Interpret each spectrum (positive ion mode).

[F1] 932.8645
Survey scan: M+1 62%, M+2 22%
> 70 % at m/z 575.5024 [C37H67O4+],635.5975 [C41H79O4+],659.5959 [C43H79O4+].
30–70 % at m/z 576.5098,636.6009,660.5991,932.8650 [precursor].
10–30 % at m/z 263.2371 [C18H31O+],603.5332 [C39H71O4+],631.5613 [C41H75O4+],633.5813 [C41H77O4+].
≤ 10 % at m/z 632.5775 [C37H78NO6+],637.5966,661.5920.
Best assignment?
Lipid: TG 56:2 (C59H110O6, [M+NH4]+). RT = 620 s CE 20.

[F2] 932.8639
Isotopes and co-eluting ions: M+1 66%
> 70 % at m/z 575.5018 [C37H67O4+],659.5923 [C43H79O4+].
30–70 % at m/z 635.5922 [C41H79O4+],660.6089 [C39H82NO6+],932.8705 [precursor].
10–30 % at m/z 263.2379 [C18H31O+],576.5051,633.5468 [C40H73O5+],633.5913,635.6334 [C42H83O3+],636.5789,636.6132.
≤ 10 % at m/z 603.5146,661.6208.
What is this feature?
Ion formula C59H114NO6+; adduct and structure open. Likely class: Glycerolipids. RT = 623 s CE 20.

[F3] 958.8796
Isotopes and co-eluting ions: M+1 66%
> 70 % at m/z 601.5198 [C39H69O4+],659.5963 [C43H79O4+],661.6129 [C43H81O4+].
30–70 % at m/z 602.5198,660.6037,662.6169,958.8796 [precursor].
10–30 % at m/z 601.4954,660.5740.
≤ 10 % at m/z 263.2346,603.5208,663.6154,941.8273,942.8483 [C60H112NO6+].
What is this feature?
[M+NH4]+ of TG 58:3, C61H112O6 (rule-based lipid annotation). Sum composition; the individual chains are not resolved. RT = 623 s CE 20.

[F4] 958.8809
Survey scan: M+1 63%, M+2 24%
> 70 % at m/z 601.5184 [C39H69O4+],659.5934 [C43H79O4+],661.6157 [C43H81O4+].
30–70 % at m/z 602.5150 [C38H68NO4+],660.5973,662.6199,958.8732 [precursor].
10–30 % at m/z 602.5327 [C35H72NO6+].
≤ 10 % at m/z 263.2448,265.2500,661.5681,663.5938 [C42H79O5+],663.6246,941.8486 [C61H113O6+].
Identity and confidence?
Ion formula C61H116NO6+; adduct and structure open. Likely class: Glycerolipids. RT = 624 s CE 20.

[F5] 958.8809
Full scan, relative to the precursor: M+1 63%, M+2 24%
> 70 % at m/z 601.5190 [C39H69O4+],659.5951 [C43H79O4+],661.6163 [C43H81O4+].
30–70 % at m/z 602.5226,660.6028,662.6192,958.8789 [precursor].
10–30 % at m/z 662.5959.
≤ 10 % at m/z 123.1162 [C9H15+],263.2319,265.2516 [C18H33O+],603.5333 [C39H71O4+],630.5366,663.6230.
Annotation?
Level 3: TG 58:3 | C61H112O6 | [M+NH4]+. RT = 624 s CE 20.

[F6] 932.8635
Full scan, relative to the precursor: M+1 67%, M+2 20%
> 70 % at m/z 575.5027 [C37H67O4+],635.5977 [C41H79O4+],659.5956 [C43H79O4+].
30–70 % at m/z 576.5060,636.6036,660.6028,932.8616 [precursor].
10–30 % at m/z 603.5301 [C39H71O4+],633.5855 [C41H77O4+],660.5658.
≤ 10 % at m/z 263.2252,263.2414,577.5237 [C37H69O4+],631.5739.
Best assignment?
Level 3: TG 56:2 | C59H110O6 | [M+NH4]+. RT = 621 s CE 20.

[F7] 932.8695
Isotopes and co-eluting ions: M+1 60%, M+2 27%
> 70 % at m/z 575.5017 [C37H67O4+].
30–70 % at m/z 635.5885,636.6098,659.5890,932.8670 [precursor].
10–30 % at m/z 576.5184 [C33H70NO6+],633.5912,636.5814,660.5777,660.6116 [C39H82NO6+],661.6089 [C43H81O4+].
≤ 10 % at m/z 397.3717,603.5199,634.5912.
Identity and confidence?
Ion formula C59H114NO6+; adduct and structure open. Likely class: Glycerolipids. RT = 624 s CE 20.

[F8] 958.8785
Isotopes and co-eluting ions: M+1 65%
> 70 % at m/z 601.5172 [C39H69O4+],659.5947 [C43H79O4+],661.6072.
30–70 % at m/z 660.6000,958.8754 [precursor].
10–30 % at m/z 602.5007,602.5272,662.6137 [C42H80NO4+],662.6399 [C43H84NO3+],663.6270 [C43H83O4+].
≤ 10 % at m/z 263.2411,573.4879 [C37H65O4+],685.6290 [C42H85O6+],941.8528 [C61H113O6+].
Identity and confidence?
Ion formula C61H116NO6+; adduct and structure open. Likely class: Glycerolipids. RT = 625 s CE 20.

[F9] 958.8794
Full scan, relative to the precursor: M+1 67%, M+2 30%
> 70 % at m/z 601.5190 [C39H69O4+],659.5975 [C43H79O4+],661.6085 [C43H81O4+].
30–70 % at m/z 602.5181 [C38H68NO4+],660.6003,662.6156,958.8779 [precursor].
10–30 % at m/z 263.2378 [C18H31O+],603.5363 [C39H71O4+],663.6148.
≤ 10 % at m/z 629.5479 [C41H73O4+],631.5763,941.8456 [C61H113O6+],942.8439 [C60H112NO6+].
Best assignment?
Ion formula C61H116NO6+; adduct and structure open. Likely class: Glycerolipids. RT = 618 s CE 20.

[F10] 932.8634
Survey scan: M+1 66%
> 70 % at m/z 575.5045 [C37H67O4+],635.5960 [C41H79O4+],659.5991 [C43H79O4+].
30–70 % at m/z 576.5035 [C36H66NO4+],636.5975,660.6003,932.8630 [precursor].
10–30 % at m/z 603.5378 [C39H71O4+],604.5329 [C38H70NO4+],633.5814 [C41H77O4+],634.5873.
≤ 10 % at m/z 263.2373 [C18H31O+],631.5649 [C41H75O4+],661.6055.
Which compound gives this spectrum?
Ion formula C59H114NO6+; adduct and structure open. Likely class: Glycerolipids. RT = 619 s CE 20.

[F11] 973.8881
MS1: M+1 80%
> 70 % at m/z 321.2652 [C17H37O5+],601.5242,973.8868 [precursor].
30–70 % at m/z 135.1159 [C10H15+],318.2503,633.5813,671.5696,674.6229,676.6384,937.8403,954.8438.
Annotation?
Ion formula C61H117N2O6+; adduct and structure open. Another ion of the same compound would help confirm this. RT = 619 s CE 20.

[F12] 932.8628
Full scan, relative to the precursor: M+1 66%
> 70 % at m/z 575.5079 [C37H67O4+],659.5977 [C43H79O4+].
30–70 % at m/z 576.5071,635.6047,660.5991,932.8764.
10–30 % at m/z 263.2356 [C18H31O+],635.5778,636.6084.
≤ 10 % at m/z 109.1010 [C8H13+],577.5126,603.5393 [C39H71O4+],631.5805,661.6014.
Best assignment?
Best ion formula, uncertain: C59H114NO6+. RT = 622 s CE 20.

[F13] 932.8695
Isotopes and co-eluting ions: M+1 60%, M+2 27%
> 70 % at m/z 575.5008 [C37H67O4+],659.6002 [C43H79O4+].
30–70 % at m/z 576.5125,635.5846,635.6194,660.5951 [C42H78NO4+].
10–30 % at m/z 147.1243,547.4688 [C35H63O4+],604.5436,605.5408,633.5894,636.5952 [C40H78NO4+],637.5990,932.8648 [precursor].
Identity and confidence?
Ion formula C59H114NO6+; adduct and structure open. Likely class: Glycerolipids. RT = 624 s CE 20.

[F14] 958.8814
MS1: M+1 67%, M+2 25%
> 70 % at m/z 601.5161 [C39H69O4+],659.5939 [C43H79O4+],661.6130 [C43H81O4+].
30–70 % at m/z 602.5232,660.6013,662.6163,958.8834 [precursor].
10–30 % at m/z 603.5305 [C39H71O4+].
≤ 10 % at m/z 251.2043,263.2372 [C18H31O+],265.2555,663.6375,941.8498 [C61H113O6+],942.8435 [C60H112NO6+].
What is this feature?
Level 3: TG 58:3 | C61H112O6 | [M+NH4]+. Sum composition; the individual chains are not resolved. RT = 619 s CE 20.

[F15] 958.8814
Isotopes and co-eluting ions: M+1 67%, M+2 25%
> 70 % at m/z 601.5187 [C39H69O4+],659.5961 [C43H79O4+],661.6096 [C43H81O4+].
30–70 % at m/z 602.5218,660.5980 [C42H78NO4+],662.6149,958.8811 [precursor].
≤ 10 % at m/z 109.1025,123.1167,263.2393,603.5248,663.6140,941.8442,942.8683.
Which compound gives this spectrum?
Ion formula C61H116NO6+; adduct and structure open. Likely class: Glycerolipids. RT = 620 s CE 20.

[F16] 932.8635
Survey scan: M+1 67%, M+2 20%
> 70 % at m/z 575.5023 [C37H67O4+],635.5985 [C41H79O4+],659.5983 [C43H79O4+].
30–70 % at m/z 636.6018,660.5959 [C42H78NO4+],932.8621 [precursor].
10–30 % at m/z 576.4927,576.5119,633.5740,660.6254 [C43H82NO3+],661.6071.
≤ 10 % at m/z 263.2358 [C18H31O+],637.6137 [C41H81O4+],660.5667.
Best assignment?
Ion formula C59H114NO6+; adduct and structure open. Likely class: Glycerolipids. RT = 621 s CE 20.

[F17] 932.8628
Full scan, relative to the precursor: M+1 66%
> 70 % at m/z 575.5057 [C37H67O4+],635.6052,659.5959 [C43H79O4+].
30–70 % at m/z 576.5128,636.5992,660.5973 [C42H78NO4+],932.8676 [precursor].
10–30 % at m/z 263.2382 [C18H31O+],577.5074,603.5367 [C39H71O4+],631.5551,635.5792,660.5603,661.5960.
What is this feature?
Ion formula C59H114NO6+; adduct and structure open. Likely class: Glycerolipids. RT = 622 s CE 20.

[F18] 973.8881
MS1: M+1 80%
> 70 % at m/z 197.0888,368.7022,600.4909.
30–70 % at m/z 111.1180 [C8H15+],162.1319,599.5158,600.5312,601.5350 [C38H69N2O3+],607.5336 [C38H71O5+],675.6588,676.6341,881.9755,973.8982 [precursor].
10–30 % at m/z 599.4796.
Best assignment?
Ion formula C61H117N2O6+; adduct and structure open. Another ion of the same compound would help confirm this. RT = 618 s CE 20.

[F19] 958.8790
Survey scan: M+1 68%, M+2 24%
> 70 % at m/z 601.5191 [C39H69O4+],659.5938 [C43H79O4+],661.6104 [C43H81O4+].
30–70 % at m/z 602.5250,660.6012,662.6168,958.8809 [precursor].
10–30 % at m/z 603.5272.
≤ 10 % at m/z 123.1121,263.2356 [C18H31O+],397.3549,663.6129,941.8669,942.8634.
Identity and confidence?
triacylglycerol; TG 58:3; C61H112O6; [M+NH4]+. RT = 620 s CE 20.

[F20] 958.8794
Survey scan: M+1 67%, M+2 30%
> 70 % at m/z 601.5198 [C39H69O4+],659.5953 [C43H79O4+],661.6099 [C43H81O4+].
30–70 % at m/z 602.5239,660.6000,662.6168,958.8804 [precursor].
10–30 % at m/z 263.2350 [C18H31O+],603.5319 [C39H71O4+].
≤ 10 % at m/z 629.5479 [C41H73O4+],660.5502,662.5628,663.6251 [C43H83O4+],943.8724.
What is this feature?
triacylglycerol; TG 58:3; C61H112O6; [M+NH4]+. Only the total of carbons and double bonds is known. RT = 619 s CE 20.

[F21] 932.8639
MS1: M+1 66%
> 70 % at m/z 575.5063 [C37H67O4+],659.5957 [C43H79O4+].
30–70 % at m/z 576.5107,635.6027 [C41H79O4+],636.6094,660.6089 [C39H82NO6+],932.8634 [precursor].
10–30 % at m/z 635.5735,636.5899 [C40H78NO4+].
≤ 10 % at m/z 245.2236,263.2322,633.5748,635.6307 [C42H83O3+],661.6034.
Best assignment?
Ion formula C59H114NO6+; adduct and structure open. Likely class: Glycerolipids. RT = 623 s CE 20.

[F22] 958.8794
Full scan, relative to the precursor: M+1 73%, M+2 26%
> 70 % at m/z 601.5199 [C39H69O4+],659.5970 [C43H79O4+],661.6113 [C43H81O4+].
30–70 % at m/z 602.5219,660.6000,662.6140,958.8825 [precursor].
10–30 % at m/z 603.5206,663.6185.
≤ 10 % at m/z 123.1152,135.1178,263.2395,265.2487,397.3648.
Which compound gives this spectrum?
[M+NH4]+ of TG 58:3, C61H112O6 (rule-based lipid annotation). RT = 621 s CE 20.

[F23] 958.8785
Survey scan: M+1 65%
> 70 % at m/z 601.5199 [C39H69O4+],659.5942 [C43H79O4+],661.6060.
30–70 % at m/z 602.5203,660.5916 [C42H78NO4+],958.8824 [precursor].
10–30 % at m/z 662.6183,663.6467.
≤ 10 % at m/z 263.2368 [C18H31O+],573.4786,660.6261 [C43H82NO3+],663.6133,685.6013,941.8641.
Which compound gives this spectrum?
Ion formula C61H116NO6+; adduct and structure open. Likely class: Glycerolipids. RT = 625 s CE 20.

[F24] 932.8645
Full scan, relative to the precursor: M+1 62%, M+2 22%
> 70 % at m/z 575.5042 [C37H67O4+],635.5959 [C41H79O4+],659.5948 [C43H79O4+].
30–70 % at m/z 576.5031 [C36H66NO4+],636.6047,660.6033,932.8645 [precursor].
10–30 % at m/z 263.2361 [C18H31O+],603.5345 [C39H71O4+],633.5761,637.5978,661.6006.
≤ 10 % at m/z 631.5649 [C41H75O4+],634.5826.
Annotation?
Ion formula C59H114NO6+; adduct and structure open. Likely class: Glycerolipids. RT = 620 s CE 20.

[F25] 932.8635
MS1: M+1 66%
> 70 % at m/z 575.5031 [C37H67O4+],603.5368 [C39H71O4+],633.5805 [C41H77O4+],635.5945 [C41H79O4+],659.5989 [C43H79O4+].
30–70 % at m/z 576.5076,604.5369,634.5845,636.5995,660.6036,932.8690 [precursor].
10–30 % at m/z 263.2376 [C18H31O+],631.5651 [C41H75O4+].
≤ 10 % at m/z 661.6071.
Identity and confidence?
[M+NH4]+ of TG 56:2, C59H110O6 (rule-based lipid annotation). RT = 618 s CE 20.

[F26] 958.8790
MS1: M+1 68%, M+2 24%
> 70 % at m/z 601.5184 [C39H69O4+],659.5967 [C43H79O4+],661.6111 [C43H81O4+].
30–70 % at m/z 602.5226,660.6017,662.6132,958.8829 [precursor].
≤ 10 % at m/z 263.2417,265.2500,603.5377 [C39H71O4+],659.6494,663.6187,941.8341,942.8584.
Annotation?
Ion formula C61H116NO6+; adduct and structure open. Likely class: Glycerolipids. RT = 620 s CE 20.

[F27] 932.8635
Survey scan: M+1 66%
> 70 % at m/z 575.5015 [C37H67O4+],635.5953 [C41H79O4+].
30–70 % at m/z 603.5314 [C39H71O4+],633.5831 [C41H77O4+],636.6013,659.5981 [C43H79O4+],660.5986,932.8676 [precursor].
10–30 % at m/z 576.5012 [C36H66NO4+],604.5373,631.5571,634.5844,661.6072.
≤ 10 % at m/z 263.2363 [C18H31O+].
Annotation?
Ion formula C59H114NO6+; adduct and structure open. Likely class: Glycerolipids. RT = 618 s CE 20.

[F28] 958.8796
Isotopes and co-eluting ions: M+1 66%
> 70 % at m/z 601.5151 [C39H69O4+],659.5975 [C43H79O4+],661.6095 [C43H81O4+].
30–70 % at m/z 602.5246,660.5967 [C42H78NO4+],662.6185,958.8839 [precursor].
≤ 10 % at m/z 263.2384 [C18H31O+],265.2555,397.3601,603.5159,662.8110,663.6124,941.8530.
Best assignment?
Ion formula C61H116NO6+; adduct and structure open. Likely class: Glycerolipids. RT = 623 s CE 20.

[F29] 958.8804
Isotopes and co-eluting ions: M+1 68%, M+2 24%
> 70 % at m/z 601.5183 [C39H69O4+],659.5983 [C43H79O4+],661.6118 [C43H81O4+].
30–70 % at m/z 602.5239,660.6023,662.6161,958.8823 [precursor].
≤ 10 % at m/z 109.1025,263.2406,265.2507 [C18H33O+],397.3648,603.5213,663.6135,941.8547 [C61H113O6+].
Which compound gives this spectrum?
Level 3: TG 58:3 | C61H112O6 | [M+NH4]+. Sum composition; the individual chains are not resolved. RT = 622 s CE 20.

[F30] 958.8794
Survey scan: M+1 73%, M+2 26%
> 70 % at m/z 601.5203 [C39H69O4+],659.5981 [C43H79O4+],661.6103 [C43H81O4+].
30–70 % at m/z 602.5262,660.6019,662.6144,958.8831 [precursor].
10–30 % at m/z 263.2348 [C18H31O+].
≤ 10 % at m/z 121.1020,265.2541,603.5202,662.7900,663.6215,673.5953.
Annotation?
Level 3: TG 58:3 | C61H112O6 | [M+NH4]+. RT = 621 s CE 20.

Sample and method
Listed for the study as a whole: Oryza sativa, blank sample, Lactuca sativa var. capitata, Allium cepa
Mass spectrometer: Waters Xevo G2 Q-Tof
Run details: organism: Oryza glumipatula; tissue: caryopsis; strain: W1185
Title: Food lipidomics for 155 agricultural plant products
